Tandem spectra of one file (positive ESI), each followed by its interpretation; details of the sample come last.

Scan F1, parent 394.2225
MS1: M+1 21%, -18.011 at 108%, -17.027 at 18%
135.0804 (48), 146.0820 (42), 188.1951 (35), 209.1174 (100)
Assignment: Ion formula C21H32NO6+; adduct and structure open. Likely class: Benzene and substituted derivatives. Elutes at 0.1 min.
Peak formulas, by exact mass: 135.0804 C9H11O+; 209.1174 C12H17O3+ loss of C9H15NO3

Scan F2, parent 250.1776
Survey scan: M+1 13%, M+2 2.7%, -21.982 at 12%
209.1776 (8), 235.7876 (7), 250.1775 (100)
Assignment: Ion formula C13H25NNaO2+; adduct and structure open. Another ion of the same compound would help confirm this. Elutes at 0.3 min.

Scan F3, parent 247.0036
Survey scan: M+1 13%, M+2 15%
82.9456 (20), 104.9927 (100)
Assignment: Unassigned. Elutes at 0.5 min.

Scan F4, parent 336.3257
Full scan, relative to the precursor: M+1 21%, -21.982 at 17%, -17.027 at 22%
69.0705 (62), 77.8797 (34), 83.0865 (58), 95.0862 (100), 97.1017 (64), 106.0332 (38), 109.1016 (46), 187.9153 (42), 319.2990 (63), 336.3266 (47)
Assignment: Ion formula C22H42NO+; adduct and structure open. Elutes at 1.8 min.
Peak formulas, by exact mass: 69.0705 C5H9+; 83.0865 C6H11+; 95.0862 C7H11+; 97.1017 C7H13+; 109.1016 C8H13+; 319.2990 C22H39O+ loss of NH3; 336.3266 C22H42NO+ (precursor)

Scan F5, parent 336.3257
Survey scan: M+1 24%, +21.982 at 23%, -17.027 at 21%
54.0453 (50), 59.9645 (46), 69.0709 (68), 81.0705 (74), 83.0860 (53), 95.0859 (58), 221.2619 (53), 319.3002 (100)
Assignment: Best ion formula, uncertain: C22H42NO+. Elutes at 2.1 min.
Peak formulas, by exact mass: 69.0709 C5H9+; 81.0705 C6H9+; 83.0860 C6H11+; 95.0859 C7H11+; 319.3002 C22H39O+ loss of NH3

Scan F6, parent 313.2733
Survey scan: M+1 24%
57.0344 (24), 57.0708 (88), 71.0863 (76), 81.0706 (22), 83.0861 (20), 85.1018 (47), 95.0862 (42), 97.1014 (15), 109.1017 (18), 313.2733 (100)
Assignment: Ion formula C19H37O3+; adduct and structure open. Likely class: Glycerolipids. Elutes at 2.3 min.
Peak formulas, by exact mass: 57.0344 C3H5O+; 57.0708 C4H9+; 71.0863 C5H11+; 81.0706 C6H9+; 83.0861 C6H11+; 85.1018 C6H13+; 95.0862 C7H11+; 97.1014 C7H13+; 109.1017 C8H13+; 313.2733 C19H37O3+ (precursor)

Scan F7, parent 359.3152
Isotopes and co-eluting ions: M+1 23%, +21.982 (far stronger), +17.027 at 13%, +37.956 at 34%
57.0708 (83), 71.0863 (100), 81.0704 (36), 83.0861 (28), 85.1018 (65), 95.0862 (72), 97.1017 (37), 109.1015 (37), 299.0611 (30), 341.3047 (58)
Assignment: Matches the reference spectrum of MG 18:0: C21H42O4, ion [M+H]+. Elutes at 2.5 min.
Peak formulas, by exact mass: 57.0708 C4H9+; 71.0863 C5H11+; 81.0704 C6H9+; 83.0861 C6H11+; 85.1018 C6H13+; 95.0862 C7H11+; 97.1017 C7H13+; 109.1015 C8H13+; 341.3047 C21H41O3+ loss of H2O

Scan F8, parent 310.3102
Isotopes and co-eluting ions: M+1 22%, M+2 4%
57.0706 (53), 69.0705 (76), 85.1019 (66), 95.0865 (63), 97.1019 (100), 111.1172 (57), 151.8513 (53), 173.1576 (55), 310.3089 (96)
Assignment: Ion formula C20H40NO+; adduct and structure open. Elutes at 2.5 min.
Peak formulas, by exact mass: 57.0706 C4H9+; 69.0705 C5H9+; 85.1019 C6H13+; 95.0865 C7H11+; 97.1019 C7H13+; 111.1172 C8H15+ loss of C12H25NO; 310.3089 C20H40NO+ (precursor)

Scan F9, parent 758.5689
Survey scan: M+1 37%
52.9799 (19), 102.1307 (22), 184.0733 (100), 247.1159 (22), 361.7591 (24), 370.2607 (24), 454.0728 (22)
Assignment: phosphatidylcholine; PC 34:2; C42H80NO8P; [M+H]+. Sum composition; the individual chains are not resolved. Elutes at 3.0 min.
Peak formulas, by exact mass: 184.0733 C5H15NO4P+; 370.2607 C20H36NO5+

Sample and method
Species: Homo sapiens
Instrument: Thermo Scientific Q Exactive Orbitrap
Method: lipidomics positive mode
Material: cerebrospinal fluid
Time: 1 month after transplantation
Treatment: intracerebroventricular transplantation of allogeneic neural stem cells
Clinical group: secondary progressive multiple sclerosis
Sample metadata: time group: FU1
Study: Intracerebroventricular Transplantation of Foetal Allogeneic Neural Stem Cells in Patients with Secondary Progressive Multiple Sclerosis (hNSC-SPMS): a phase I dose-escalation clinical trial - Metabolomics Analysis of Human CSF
